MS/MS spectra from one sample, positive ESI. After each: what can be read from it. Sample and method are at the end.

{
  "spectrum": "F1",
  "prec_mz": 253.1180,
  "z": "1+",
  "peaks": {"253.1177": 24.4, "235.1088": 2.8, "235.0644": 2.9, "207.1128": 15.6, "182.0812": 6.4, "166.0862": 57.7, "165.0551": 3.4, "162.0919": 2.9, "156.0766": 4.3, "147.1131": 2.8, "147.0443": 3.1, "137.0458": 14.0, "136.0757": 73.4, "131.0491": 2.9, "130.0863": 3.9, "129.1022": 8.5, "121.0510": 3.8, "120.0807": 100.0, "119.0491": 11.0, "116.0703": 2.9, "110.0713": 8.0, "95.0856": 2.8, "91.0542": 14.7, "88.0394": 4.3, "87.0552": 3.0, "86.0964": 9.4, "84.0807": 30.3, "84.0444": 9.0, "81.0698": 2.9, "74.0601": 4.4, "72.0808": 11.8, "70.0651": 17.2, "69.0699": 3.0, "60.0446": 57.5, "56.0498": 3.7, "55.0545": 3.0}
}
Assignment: Level 3: C12H16N2O4 | [M+H]+ | Ser-phe or isomer | NC(CO)C(=O)NC(Cc1ccccc1)C(=O)O. Compound class: Organic acids and derivatives > Carboxylic acids and derivatives. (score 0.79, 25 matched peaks). Observed at 39 s.
Annotated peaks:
- m/z 253.1177 C12H17N2O4+ (precursor)
- m/z 207.1128 C11H15N2O2+ (CH2O2 lost)
- m/z 166.0862 C9H12NO2+ (C3H5NO2 lost)
- m/z 162.0919 C10H12NO+ (C2H5NO3 lost)
- m/z 136.0757 C8H10NO+ (C4H7NO3 lost)
- m/z 131.0491 C9H7O+ (C3H10N2O3 lost)
- m/z 130.0863 C6H12NO2+ (C6H5NO2 lost)
- m/z 129.1022 C6H13N2O+ (C6H4O3 lost)
- m/z 120.0807 C8H10N+ (C4H7NO4 lost)
- m/z 95.0856 C7H11+ (C5H6N2O4 lost)
- m/z 88.0394 C3H6NO2+ (C9H11NO2 lost)
- m/z 87.0552 C3H7N2O+ (C9H10O3 lost)
- m/z 86.0964 C5H12N+ (C7H5NO4 lost)
- m/z 84.0807 C5H10N+ (C7H7NO4 lost)
- m/z 84.0444 C4H6NO+ (C8H11NO3 lost)
- m/z 81.0698 C6H9+ (C6H8N2O4 lost)
- m/z 74.0601 C3H8NO+ (C9H9NO3 lost)
- m/z 72.0808 C4H10N+ (C8H7NO4 lost)
- m/z 70.0651 C4H8N+ (C8H9NO4 lost)
- m/z 69.0699 C5H9+ (C7H8N2O4 lost)
- m/z 60.0446 C2H6NO+ (C10H11NO3 lost)
- m/z 56.0498 C3H6N+ (C9H11NO4 lost)

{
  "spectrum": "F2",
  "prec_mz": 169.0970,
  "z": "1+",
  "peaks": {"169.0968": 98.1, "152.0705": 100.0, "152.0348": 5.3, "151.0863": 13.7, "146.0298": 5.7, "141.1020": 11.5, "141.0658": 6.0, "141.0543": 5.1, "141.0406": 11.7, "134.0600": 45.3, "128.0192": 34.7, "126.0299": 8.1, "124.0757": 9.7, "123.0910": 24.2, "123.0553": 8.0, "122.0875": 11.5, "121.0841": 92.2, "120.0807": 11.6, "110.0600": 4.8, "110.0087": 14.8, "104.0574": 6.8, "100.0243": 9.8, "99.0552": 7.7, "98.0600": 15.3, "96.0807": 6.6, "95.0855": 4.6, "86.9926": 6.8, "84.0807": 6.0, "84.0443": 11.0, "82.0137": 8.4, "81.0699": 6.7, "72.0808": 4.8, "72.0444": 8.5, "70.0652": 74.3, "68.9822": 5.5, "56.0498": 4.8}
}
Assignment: Ion formula C8H13N2O2+; adduct and structure open. Observed at 39 s.
Structure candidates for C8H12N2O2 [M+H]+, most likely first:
- Cyclo(-Ala-Pro), CC1N=C(O)C2CCCN2C1=O (30%)
- N-prop-2-enoylpyrrolidine-2-carboxamide, C=CC(=O)NC(=O)C1CCCN1 (18%)
- none of these (52%)
Annotated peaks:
- m/z 169.0968 C8H13N2O2+ (precursor)
- m/z 152.0705 C8H10NO2+ (NH3 lost)
- m/z 151.0863 C8H11N2O+ (H2O lost)
- m/z 141.1020 C7H13N2O+ (CO lost)
- m/z 141.0658 C6H9N2O2+ (C2H4 lost)
- m/z 134.0600 C8H8NO+ (H2O + NH3 lost)
- m/z 124.0757 C7H10NO+ (CH3NO lost)
- m/z 123.0910 C7H11N2+ (CH2O2 lost)
- m/z 123.0553 C6H7N2O+ (C2H6O lost)
- m/z 110.0600 C6H8NO+ (C2H5NO lost)
- m/z 99.0552 C4H7N2O+ (C4H6O lost)
- m/z 98.0600 C5H8NO+ (C3H5NO lost)
- m/z 96.0807 C6H10N+ (C2H3NO2 lost)
- m/z 95.0855 C7H11+ (CH2N2O2 lost)
- m/z 84.0807 C5H10N+ (C3H3NO2 lost)
- m/z 84.0443 C4H6NO+ (C4H7NO lost)
- m/z 81.0699 C6H9+ (C2H4N2O2 lost)
- m/z 72.0808 C4H10N+ (C4H3NO2 lost)
- m/z 72.0444 C3H6NO+ (C5H7NO lost)
- m/z 70.0652 C4H8N+ (C4H5NO2 lost)
- m/z 56.0498 C3H6N+ (C5H7NO2 lost)

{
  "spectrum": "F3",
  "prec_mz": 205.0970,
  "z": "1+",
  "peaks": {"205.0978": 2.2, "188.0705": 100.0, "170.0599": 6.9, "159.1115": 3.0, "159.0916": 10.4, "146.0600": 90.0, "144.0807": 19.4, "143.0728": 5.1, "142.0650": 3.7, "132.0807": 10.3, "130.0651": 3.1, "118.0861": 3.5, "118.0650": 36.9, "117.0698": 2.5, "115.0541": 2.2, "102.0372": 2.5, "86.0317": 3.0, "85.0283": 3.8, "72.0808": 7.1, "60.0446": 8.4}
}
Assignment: Putatively Tryptophan (C11H12N2O2, [M+H]+): NC(Cc1c[nH]c2ccccc12)C(=O)O. Compound class: Organoheterocyclic compounds / Indoles and derivatives. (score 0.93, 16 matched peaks). Observed at 40 s.
Annotated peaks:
- m/z 205.0978 C11H13N2O2+ (precursor)
- m/z 188.0705 C11H10NO2+ (NH3 lost)
- m/z 170.0599 C11H8NO+ (H2O + NH3 lost)
- m/z 159.0916 C10H11N2+ tryptophan immonium
- m/z 146.0600 C9H8NO+ (C2H5NO lost)
- m/z 144.0807 C10H10N+ (CH3NO2 lost)
- m/z 142.0650 C10H8N+ (CH5NO2 lost)
- m/z 132.0807 C9H10N+ (piece *Cc1c[nH]c2ccccc12)
- m/z 130.0651 C9H8N+ indolylmethyl (quinolinium)
- m/z 118.0650 C8H8N+ (piece *c1c[nH]c2ccccc12)
- m/z 117.0698 C9H9+ (C2H4N2O2 lost)
- m/z 115.0541 C9H7+ (C2H6N2O2 lost)

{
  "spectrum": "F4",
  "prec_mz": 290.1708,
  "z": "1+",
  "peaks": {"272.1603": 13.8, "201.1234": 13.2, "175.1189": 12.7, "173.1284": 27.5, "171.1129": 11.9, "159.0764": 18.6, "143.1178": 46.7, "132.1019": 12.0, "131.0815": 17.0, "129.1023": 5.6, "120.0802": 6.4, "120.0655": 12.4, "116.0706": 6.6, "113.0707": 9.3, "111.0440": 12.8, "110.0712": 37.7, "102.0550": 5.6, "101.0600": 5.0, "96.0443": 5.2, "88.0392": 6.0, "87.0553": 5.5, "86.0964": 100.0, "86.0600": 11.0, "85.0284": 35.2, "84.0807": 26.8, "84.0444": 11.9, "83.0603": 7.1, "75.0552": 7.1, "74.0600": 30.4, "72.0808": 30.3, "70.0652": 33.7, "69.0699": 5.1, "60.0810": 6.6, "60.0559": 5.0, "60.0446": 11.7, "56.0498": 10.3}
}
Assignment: C12H24N3O5+; most likely C12H23N3O5 as [M+H]+. No structure assigned. Observed at 46 s.
Structure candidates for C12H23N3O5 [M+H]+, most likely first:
- Gly-Thr-Ile, CCC(C)C(NC(=O)C(NC(=O)CN)C(C)O)C(=O)O (8%)
- Ser-Ala-Ile, CCC(C)C(NC(=O)C(C)NC(=O)C(N)CO)C(=O)O (4%)
- Gly-Ile-Thr, CCC(C)C(NC(=O)CN)C(=O)NC(C(=O)O)C(C)O (4%)
- none of these (84%)
Annotated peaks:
- m/z 272.1603 C12H22N3O4+ (H2O lost)
- m/z 201.1234 C9H17N2O3+ (C3H7NO2 lost)
- m/z 173.1284 C8H17N2O2+ (C4H7NO3 lost)
- m/z 171.1129 C8H15N2O2+ (C4H9NO3 lost)
- m/z 159.0764 C6H11N2O3+ (C6H13NO2 lost)
- m/z 143.1178 C7H15N2O+ (C5H9NO4 lost)
- m/z 132.1019 C6H14NO2+ (C6H10N2O3 lost)
- m/z 131.0815 C5H11N2O2+ (C7H13NO3 lost)
- m/z 129.1023 C6H13N2O+ (C6H11NO4 lost)
- m/z 120.0802 C8H10N+ (C4H14N2O5 lost)
- m/z 120.0655 C4H10NO3+ (C8H14N2O2 lost)
- m/z 116.0706 C5H10NO2+ (C7H14N2O3 lost)
- m/z 113.0707 C5H9N2O+ (C7H15NO4 lost)
- m/z 111.0440 C6H7O2+ (C6H17N3O3 lost)
- m/z 110.0712 C5H8N3+ (C7H16O5 lost)
- m/z 102.0550 C4H8NO2+ (C8H16N2O3 lost)
- m/z 101.0600 C5H9O2+ (C7H15N3O3 lost)
- m/z 96.0443 C5H6NO+ (C7H18N2O4 lost)
- m/z 88.0392 C3H6NO2+
- m/z 87.0553 C3H7N2O+
- m/z 86.0964 C5H12N+
- m/z 86.0600 C4H8NO+
- m/z 85.0284 C4H5O2+
- m/z 84.0807 C5H10N+
- m/z 84.0444 C4H6NO+
- m/z 83.0603 C4H7N2+
- m/z 75.0552 C2H7N2O+
- m/z 74.0600 C3H8NO+
- m/z 72.0808 C4H10N+
- m/z 70.0652 C4H8N+
- m/z 69.0699 C5H9+
- m/z 60.0810 C3H10N+
- m/z 60.0446 C2H6NO+
- m/z 56.0498 C3H6N+

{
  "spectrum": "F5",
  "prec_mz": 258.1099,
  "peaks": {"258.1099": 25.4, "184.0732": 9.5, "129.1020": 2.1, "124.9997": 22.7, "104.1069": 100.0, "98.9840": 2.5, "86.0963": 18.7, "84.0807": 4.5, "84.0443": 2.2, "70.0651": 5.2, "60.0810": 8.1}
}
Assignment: Not annotated. Observed at 36 s.

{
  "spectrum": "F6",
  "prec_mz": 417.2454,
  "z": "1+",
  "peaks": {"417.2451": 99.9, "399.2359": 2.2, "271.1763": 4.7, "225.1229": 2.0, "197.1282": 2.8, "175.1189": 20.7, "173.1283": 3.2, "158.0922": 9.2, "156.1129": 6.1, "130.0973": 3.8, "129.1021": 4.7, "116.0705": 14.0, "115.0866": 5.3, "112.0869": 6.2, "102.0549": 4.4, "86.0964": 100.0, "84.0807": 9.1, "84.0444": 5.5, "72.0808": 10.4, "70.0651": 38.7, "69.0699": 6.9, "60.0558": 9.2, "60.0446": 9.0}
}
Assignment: C17H33N6O6+; most likely C17H32N6O6 as [M+H]+. No structure assigned. Class: Polypeptides. Observed at 47 s.
Annotated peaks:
- m/z 417.2451 C17H33N6O6+ (precursor)
- m/z 271.1763 C12H23N4O3+ (C5H10N2O3 lost)
- m/z 175.1189 C6H15N4O2+
- m/z 158.0922 C6H12N3O2+
- m/z 156.1129 C7H14N3O+
- m/z 129.1021 C6H13N2O+
- m/z 116.0705 C5H10NO2+
- m/z 115.0866 C5H11N2O+
- m/z 112.0869 C5H10N3+
- m/z 102.0549 C4H8NO2+
- m/z 86.0964 C5H12N+
- m/z 84.0807 C5H10N+
- m/z 84.0444 C4H6NO+
- m/z 72.0808 C4H10N+
- m/z 70.0651 C4H8N+
- m/z 69.0699 C5H9+
- m/z 60.0446 C2H6NO+

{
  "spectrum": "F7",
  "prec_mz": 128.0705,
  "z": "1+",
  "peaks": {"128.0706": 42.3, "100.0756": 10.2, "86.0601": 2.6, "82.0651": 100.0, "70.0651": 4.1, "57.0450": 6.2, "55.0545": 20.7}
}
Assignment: C6H10NO2+; most likely C6H9NO2 as [M+H]+. No structure assigned. Observed at 41 s.
Structure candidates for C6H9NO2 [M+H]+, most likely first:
- 2,3,4,5-tetrahydropyridine-2-carboxylic acid, O=C(O)C1CCCC=N1 (15%)
- none of these (85%)
Annotated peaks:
- m/z 128.0706 C6H10NO2+ (precursor)
- m/z 100.0756 C5H10NO+ (CO lost)
- m/z 82.0651 C5H8N+ (CH2O2 lost)
- m/z 70.0651 C4H8N+ (C2H2O2 lost)
- m/z 55.0545 C4H7+ (C2H3NO2 lost)

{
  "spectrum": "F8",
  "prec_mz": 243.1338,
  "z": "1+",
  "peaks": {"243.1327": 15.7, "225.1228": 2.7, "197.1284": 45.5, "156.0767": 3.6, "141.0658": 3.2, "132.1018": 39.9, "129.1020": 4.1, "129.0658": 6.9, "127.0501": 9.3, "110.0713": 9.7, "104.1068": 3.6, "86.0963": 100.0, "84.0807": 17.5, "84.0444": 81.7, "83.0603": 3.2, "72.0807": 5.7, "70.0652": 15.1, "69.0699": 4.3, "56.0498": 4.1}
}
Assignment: Ion formula C11H19N2O4+; adduct and structure open. Class: Carboxylic acids and derivatives. Observed at 40 s.
Annotated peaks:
- m/z 243.1327 C11H19N2O4+ (precursor)
- m/z 197.1284 C10H17N2O2+ (CH2O2 lost)
- m/z 132.1018 C6H14NO2+ (C5H5NO2 lost)
- m/z 129.1020 C6H13N2O+ (C5H6O3 lost)
- m/z 129.0658 C5H9N2O2+ (C6H10O2 lost)
- m/z 127.0501 C5H7N2O2+ (C6H12O2 lost)
- m/z 86.0963 C5H12N+ (C6H7NO4 lost)
- m/z 84.0807 C5H10N+ (C6H9NO4 lost)
- m/z 84.0444 C4H6NO+ (C7H13NO3 lost)
- m/z 72.0807 C4H10N+ (C7H9NO4 lost)
- m/z 70.0652 C4H8N+ (C7H11NO4 lost)
- m/z 69.0699 C5H9+ (C6H10N2O4 lost)
- m/z 56.0498 C3H6N+ (C8H13NO4 lost)

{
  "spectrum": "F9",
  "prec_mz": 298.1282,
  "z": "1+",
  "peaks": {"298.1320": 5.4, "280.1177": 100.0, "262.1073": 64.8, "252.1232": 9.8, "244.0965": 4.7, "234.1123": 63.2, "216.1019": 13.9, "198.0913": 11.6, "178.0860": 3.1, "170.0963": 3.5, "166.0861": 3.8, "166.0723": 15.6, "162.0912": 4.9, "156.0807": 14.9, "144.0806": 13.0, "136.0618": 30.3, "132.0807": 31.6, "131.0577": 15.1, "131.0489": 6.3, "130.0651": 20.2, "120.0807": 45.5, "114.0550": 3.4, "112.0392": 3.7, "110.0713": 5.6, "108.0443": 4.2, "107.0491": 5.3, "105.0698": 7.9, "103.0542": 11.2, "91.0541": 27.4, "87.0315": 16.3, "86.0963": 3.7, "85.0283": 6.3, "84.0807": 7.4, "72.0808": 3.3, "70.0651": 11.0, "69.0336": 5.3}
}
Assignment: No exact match. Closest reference: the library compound, O=CC(NC(Cc1ccccc1)C(=O)O)C(O)C(O)C(O)CO ([M+H]+ 328.1391), shifted by -30.0106 (-CH2O). Ion C14H20NO6+, neutral C14H19NO6. Treat the relationship as a lead only. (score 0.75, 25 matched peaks). Observed at 43 s.
Annotated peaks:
- m/z 298.1320 C14H20NO6+ (precursor)
- m/z 280.1177 C14H18NO5+ (H2O lost)
- m/z 262.1073 C14H16NO4+ (2 H2O lost)
- m/z 252.1232 C13H18NO4+ (CH2O2 lost)
- m/z 244.0965 C14H14NO3+ (3 H2O lost)
- m/z 234.1123 C13H16NO3+ (CH2O2 + H2O lost)
- m/z 216.1019 C13H14NO2+ (CH6O4 lost)
- m/z 198.0913 C13H12NO+ (CH8O5 lost)
- m/z 178.0860 C10H12NO2+ (C4H8O4 lost)
- m/z 170.0963 C12H12N+ (C2H8O6 lost)
- m/z 166.0861 C9H12NO2+ (C5H8O4 lost)
- m/z 162.0912 C10H12NO+ (C4H8O5 lost)
- m/z 156.0807 C11H10N+ (C3H10O6 lost)
- m/z 144.0806 C10H10N+ (C4H10O6 lost)
- m/z 132.0807 C9H10N+ (C5H10O6 lost)
- m/z 131.0489 C9H7O+ (C5H13NO5 lost)
- m/z 130.0651 C9H8N+ (C5H12O6 lost)
- m/z 120.0807 C8H10N+ (C6H10O6 lost)
- m/z 114.0550 C5H8NO2+ (C9H12O4 lost)
- m/z 107.0491 C7H7O+ (C7H13NO5 lost)
- m/z 105.0698 C8H9+ (C6H11NO6 lost)
- m/z 103.0542 C8H7+ (C6H13NO6 lost)
- m/z 91.0541 C7H7+
- m/z 85.0283 C4H5O2+
- m/z 69.0336 C4H5O+

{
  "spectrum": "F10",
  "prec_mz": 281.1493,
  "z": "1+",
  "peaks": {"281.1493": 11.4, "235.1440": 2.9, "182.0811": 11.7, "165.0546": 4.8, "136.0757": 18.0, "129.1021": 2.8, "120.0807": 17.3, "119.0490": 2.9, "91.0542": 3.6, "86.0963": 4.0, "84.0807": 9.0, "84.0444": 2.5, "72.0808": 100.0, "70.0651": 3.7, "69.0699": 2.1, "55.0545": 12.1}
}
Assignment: [M+H]+ of C14H20N2O4. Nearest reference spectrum Val-Tyr, CC(C)C(N)C(=O)NC(Cc1ccc(O)cc1)C(=O)O; the fit is partial, so an isomer is as likely. Class: Organic acids and derivatives > Carboxylic acids and derivatives. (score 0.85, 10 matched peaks). Observed at 48 s.
Annotated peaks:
- m/z 281.1493 C14H21N2O4+ (precursor)
- m/z 235.1440 C13H19N2O2+ (CH2O2 lost)
- m/z 182.0811 C9H12NO3+ (C5H9NO lost)
- m/z 165.0546 C9H9O3+ (C5H12N2O lost)
- m/z 136.0757 C8H10NO+ (C6H11NO3 lost)
- m/z 119.0490 C8H7O+ (C6H14N2O3 lost)
- m/z 91.0542 C7H7+ (C7H14N2O4 lost)
- m/z 72.0808 C4H10N+
- m/z 55.0545 C4H7+

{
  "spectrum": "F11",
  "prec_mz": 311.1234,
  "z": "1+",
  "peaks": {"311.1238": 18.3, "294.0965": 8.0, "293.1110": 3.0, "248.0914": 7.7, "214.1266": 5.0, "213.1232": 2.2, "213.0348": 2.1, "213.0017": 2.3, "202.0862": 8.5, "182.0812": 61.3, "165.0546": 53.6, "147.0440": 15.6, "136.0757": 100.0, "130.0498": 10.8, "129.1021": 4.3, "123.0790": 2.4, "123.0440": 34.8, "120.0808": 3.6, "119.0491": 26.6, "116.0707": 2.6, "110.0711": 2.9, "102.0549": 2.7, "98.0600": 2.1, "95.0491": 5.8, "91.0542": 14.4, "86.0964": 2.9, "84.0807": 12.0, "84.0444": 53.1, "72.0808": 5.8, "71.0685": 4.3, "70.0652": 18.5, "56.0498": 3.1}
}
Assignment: [M+H]+, C14H18N2O6, NC(CCC(=O)NC(Cc1ccc(O)cc1)C(=O)O)C(=O)O, Glutamyltyrosine [level 2]. (Organic acids and derivatives / Carboxylic acids and derivatives). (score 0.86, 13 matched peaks). Observed at 40 s.
Annotated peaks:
- m/z 311.1238 C14H19N2O6+ (precursor)
- m/z 294.0965 C14H16NO6+ (NH3 lost)
- m/z 248.0914 C13H14NO4+ (CH5NO2 lost)
- m/z 202.0862 C12H12NO2+ (C2H7NO4 lost)
- m/z 182.0812 C9H12NO3+ (piece *NC(Cc1ccc(O)cc1)C(=O)O)
- m/z 165.0546 C9H9O3+ (piece *C(Cc1ccc(O)cc1)C(=O)O)
- m/z 147.0440 C9H7O2+ (C5H12N2O4 lost)
- m/z 136.0757 C8H10NO+ tyrosine immonium
- m/z 130.0498 C5H8NO3+ (piece *C(=O)CCC(N)C(=O)O)
- m/z 123.0440 C7H7O2+ (C7H12N2O4 lost)
- m/z 119.0491 C8H7O+ (C6H12N2O5 lost)
- m/z 95.0491 C6H7O+ (piece *c1ccc(O)cc1)
- m/z 91.0542 C7H7+ benzyl/tropylium
- m/z 84.0444 C4H6NO+

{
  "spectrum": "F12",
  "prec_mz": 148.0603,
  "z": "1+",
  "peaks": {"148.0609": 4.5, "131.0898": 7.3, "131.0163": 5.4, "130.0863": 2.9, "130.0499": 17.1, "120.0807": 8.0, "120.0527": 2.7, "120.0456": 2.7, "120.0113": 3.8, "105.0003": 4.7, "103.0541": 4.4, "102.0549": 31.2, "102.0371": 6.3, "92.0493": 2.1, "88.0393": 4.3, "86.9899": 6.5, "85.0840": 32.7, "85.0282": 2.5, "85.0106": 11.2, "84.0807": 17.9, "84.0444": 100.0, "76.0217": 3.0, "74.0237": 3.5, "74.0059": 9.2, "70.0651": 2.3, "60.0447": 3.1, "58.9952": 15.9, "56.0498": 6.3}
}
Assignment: Best structure, with high confidence: glutamic acid, NC(CCC(=O)O)C(=O)O (C5H9NO4, [M+H]+). Class: Carboxylic acids and derivatives. Observed at 44 s.
Structure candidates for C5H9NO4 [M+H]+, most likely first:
- glutamic acid, NC(CCC(=O)O)C(=O)O (95%)
- none of these (5%)
Annotated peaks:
- m/z 148.0609 C5H10NO4+ (precursor)
- m/z 130.0499 C5H8NO3+ (H2O lost)
- m/z 102.0549 C4H8NO2+ (CH2O2 lost)
- m/z 88.0393 C3H6NO2+ (C2H4O2 lost)
- m/z 84.0444 C4H6NO+ (CH2O2 + H2O lost)
- m/z 56.0498 C3H6N+ (C2H4O4 lost)

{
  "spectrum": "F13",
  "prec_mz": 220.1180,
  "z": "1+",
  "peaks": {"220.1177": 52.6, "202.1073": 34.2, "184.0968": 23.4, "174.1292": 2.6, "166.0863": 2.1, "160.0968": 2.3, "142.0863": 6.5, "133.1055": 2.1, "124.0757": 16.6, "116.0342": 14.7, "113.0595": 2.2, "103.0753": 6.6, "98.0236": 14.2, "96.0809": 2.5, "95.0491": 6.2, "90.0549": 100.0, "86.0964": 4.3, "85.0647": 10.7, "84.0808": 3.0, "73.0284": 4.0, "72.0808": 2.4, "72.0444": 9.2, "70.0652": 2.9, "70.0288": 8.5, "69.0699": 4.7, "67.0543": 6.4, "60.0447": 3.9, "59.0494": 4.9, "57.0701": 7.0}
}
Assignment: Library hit: pantothenic acid; C9H17NO5; [M+H]+; CC(C)(CO)C(O)C(=O)NCCC(=O)O. (Organic oxygen compounds > Organooxygen compounds). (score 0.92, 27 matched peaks). Observed at 49 s.
Annotated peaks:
- m/z 220.1177 C9H18NO5+ (precursor)
- m/z 202.1073 C9H16NO4+ (H2O lost)
- m/z 184.0968 C9H14NO3+ (2 H2O lost)
- m/z 166.0863 C9H12NO2+ (3 H2O lost)
- m/z 160.0968 C7H14NO3+ (piece *CNC(=O)C(O)C(C)(C)CO)
- m/z 142.0863 C7H12NO2+ (C2H6O3 lost)
- m/z 124.0757 C7H10NO+ (C2H8O4 lost)
- m/z 116.0342 C4H6NO3+ (piece *C(=O)NCCC(=O)O)
- m/z 113.0595 C6H9O2+ (C3H9NO3 lost)
- m/z 103.0753 C5H11O2+ (piece *C(O)C(C)(C)CO)
- m/z 98.0236 C4H4NO2+ (C5H14O3 lost)
- m/z 96.0809 C6H10N+ (C3H8O5 lost)
- m/z 95.0491 C6H7O+ (C3H11NO4 lost)
- m/z 90.0549 C3H8NO2+ (C6H10O3 lost)
- m/z 86.0964 C5H12N+ (C4H6O5 lost)
- m/z 85.0647 C5H9O+ (C4H9NO4 lost)
- m/z 73.0284 C3H5O2+ (C6H13NO3 lost)
- m/z 72.0444 C3H6NO+ (C6H12O4 lost)
- m/z 70.0288 C3H4NO+ (C6H14O4 lost)
- m/z 69.0699 C5H9+ (C4H9NO5 lost)
- m/z 67.0543 C5H7+ (C4H11NO5 lost)
- m/z 59.0494 C3H7O+ (C6H11NO4 lost)
- m/z 57.0701 C4H9+ (C5H9NO5 lost)

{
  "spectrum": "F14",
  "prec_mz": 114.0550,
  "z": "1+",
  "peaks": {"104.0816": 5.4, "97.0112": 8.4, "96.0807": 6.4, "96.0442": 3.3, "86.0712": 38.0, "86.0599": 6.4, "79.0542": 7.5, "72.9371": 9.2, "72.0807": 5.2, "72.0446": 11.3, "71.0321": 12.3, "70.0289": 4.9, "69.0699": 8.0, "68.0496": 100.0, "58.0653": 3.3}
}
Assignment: Ion formula C5H8NO2+; adduct and structure open. Class: Carboxylic acids and derivatives. Observed at 37 s.
Structure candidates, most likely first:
- 1-Pyrroline-5-carboxylic acid, O=C(O)C1CCC=N1 as [M+H]+ (35%)
- 4-hydroxyproline, O=C(O)C1CC(O)CN1 as [M+H-H2O]+ (5%)
- Propargylglycine, C#CCC(N)C(=O)O as [M+H]+ (4%)
- Acetic acid, 2-(prop-2-ynylamino)-, C#CCNCC(=O)O as [M+H]+ (3%)
- none of these (53%)
Annotated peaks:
- m/z 86.0599 C4H8NO+ (CO lost)
- m/z 72.0446 C3H6NO+ (C2H2O lost)
- m/z 70.0289 C3H4NO+ (C2H4O lost)
- m/z 68.0496 C4H6N+ (CH2O2 lost)

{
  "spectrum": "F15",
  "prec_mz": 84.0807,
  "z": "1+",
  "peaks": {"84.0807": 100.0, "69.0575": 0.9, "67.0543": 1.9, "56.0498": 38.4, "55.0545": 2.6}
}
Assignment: Ion formula C5H10N+; adduct and structure open. Observed at 46 s.
Annotated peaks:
- m/z 84.0807 C5H10N+ (precursor)
- m/z 67.0543 C5H7+ (NH3 lost)
- m/z 56.0498 C3H6N+ (C2H4 lost)
- m/z 55.0545 C4H7+ (CH3N lost)

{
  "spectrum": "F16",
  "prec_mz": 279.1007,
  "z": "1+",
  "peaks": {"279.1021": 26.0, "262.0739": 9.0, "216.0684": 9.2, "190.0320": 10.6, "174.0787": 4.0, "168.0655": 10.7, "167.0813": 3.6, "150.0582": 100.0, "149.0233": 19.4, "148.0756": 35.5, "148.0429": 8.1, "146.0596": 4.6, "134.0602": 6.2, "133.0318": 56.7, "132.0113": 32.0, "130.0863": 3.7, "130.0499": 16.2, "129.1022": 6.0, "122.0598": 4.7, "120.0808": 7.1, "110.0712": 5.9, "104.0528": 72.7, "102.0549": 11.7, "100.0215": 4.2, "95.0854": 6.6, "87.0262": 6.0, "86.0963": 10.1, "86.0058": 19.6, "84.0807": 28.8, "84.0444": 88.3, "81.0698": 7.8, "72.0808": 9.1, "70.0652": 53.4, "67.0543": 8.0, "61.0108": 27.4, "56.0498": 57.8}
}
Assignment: [M+H]+ of C10H18N2O5S. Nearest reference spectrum gamma-Glutamylmethionine, CSCCC(NC(=O)CCC(N)C(=O)O)C(=O)O; the fit is partial, so an isomer is as likely. Belongs to Organic acids and derivatives > Carboxylic acids and derivatives. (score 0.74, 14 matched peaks). Observed at 40 s.
Annotated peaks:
- m/z 279.1021 C10H19N2O5S+ (precursor)
- m/z 262.0739 C10H16NO5S+ (NH3 lost)
- m/z 216.0684 C9H14NO3S+ (CH5NO2 lost)
- m/z 168.0655 C8H10NO3+ (C2H9NO2S lost)
- m/z 150.0582 C5H12NO2S+ (C5H7NO3 lost)
- m/z 133.0318 C5H9O2S+ (C5H10N2O3 lost)
- m/z 130.0499 C5H8NO3+ (C5H11NO2S lost)
- m/z 122.0598 C7H8NO+ (C3H11NO4S lost)
- m/z 104.0528 C4H10NS+ (C6H9NO5 lost)
- m/z 102.0549 C4H8NO2+ (C6H11NO3S lost)
- m/z 87.0262 C4H7S+ (C6H12N2O5 lost)
- m/z 84.0444 C4H6NO+ (C6H13NO4S lost)
- m/z 61.0108 C2H5S+
- m/z 56.0498 C3H6N+

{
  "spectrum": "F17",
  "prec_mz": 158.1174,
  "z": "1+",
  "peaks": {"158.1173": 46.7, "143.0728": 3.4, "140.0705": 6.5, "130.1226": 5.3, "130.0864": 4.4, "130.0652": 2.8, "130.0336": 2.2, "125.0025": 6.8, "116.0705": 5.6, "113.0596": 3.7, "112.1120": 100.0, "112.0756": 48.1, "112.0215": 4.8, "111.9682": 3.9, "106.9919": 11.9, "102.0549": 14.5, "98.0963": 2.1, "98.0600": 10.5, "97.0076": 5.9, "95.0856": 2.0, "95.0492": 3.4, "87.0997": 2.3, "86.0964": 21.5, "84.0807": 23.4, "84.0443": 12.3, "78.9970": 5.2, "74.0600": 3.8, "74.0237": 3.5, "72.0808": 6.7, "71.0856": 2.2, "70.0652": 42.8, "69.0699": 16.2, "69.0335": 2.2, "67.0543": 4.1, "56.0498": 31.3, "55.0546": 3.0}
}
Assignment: Ion formula C8H16NO2+; adduct and structure open. Observed at 41 s.
Annotated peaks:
- m/z 158.1173 C8H16NO2+ (precursor)
- m/z 130.1226 C7H16NO+ (CO lost)
- m/z 130.0864 C6H12NO2+ (C2H4 lost)
- m/z 116.0705 C5H10NO2+ (C3H6 lost)
- m/z 112.1120 C7H14N+ (CH2O2 lost)
- m/z 112.0756 C6H10NO+ (C2H6O lost)
- m/z 102.0549 C4H8NO2+ (C4H8 lost)
- m/z 98.0600 C5H8NO+ (C3H8O lost)
- m/z 86.0964 C5H12N+ (C3H4O2 lost)
- m/z 84.0807 C5H10N+ (C3H6O2 lost)
- m/z 84.0443 C4H6NO+ (C4H10O lost)
- m/z 72.0808 C4H10N+ (C4H6O2 lost)
- m/z 70.0652 C4H8N+ (C4H8O2 lost)
- m/z 69.0699 C5H9+ (C3H7NO2 lost)
- m/z 67.0543 C5H7+ (C3H9NO2 lost)
- m/z 56.0498 C3H6N+ (C5H10O2 lost)

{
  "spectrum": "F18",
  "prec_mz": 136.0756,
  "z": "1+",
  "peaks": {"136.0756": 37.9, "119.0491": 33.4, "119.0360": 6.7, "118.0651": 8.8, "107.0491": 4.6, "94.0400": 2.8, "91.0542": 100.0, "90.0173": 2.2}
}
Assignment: Ion formula C8H10NO+; adduct and structure open. Possibly formed in the source. Observed at 41 s.
Annotated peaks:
- m/z 136.0756 C8H10NO+ (precursor)
- m/z 119.0491 C8H7O+ (NH3 lost)
- m/z 118.0651 C8H8N+ (H2O lost)
- m/z 107.0491 C7H7O+ (CH3N lost)
- m/z 91.0542 C7H7+ (CH3NO lost)

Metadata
Species: Mus musculus
Acquired on: Q Exactive
Preparation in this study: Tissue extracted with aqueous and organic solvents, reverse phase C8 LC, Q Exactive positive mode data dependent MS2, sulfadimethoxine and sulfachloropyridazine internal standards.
Setting: jejunum
Method: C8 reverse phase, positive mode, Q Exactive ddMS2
Treatment: Trypanosoma cruzi infection
Distance from anus: 25 cm
Health: Chagas disease
Material: small intestine tissue
Time: 12 days post infection
Data set: Mice GIMap Small-Intestine Positive
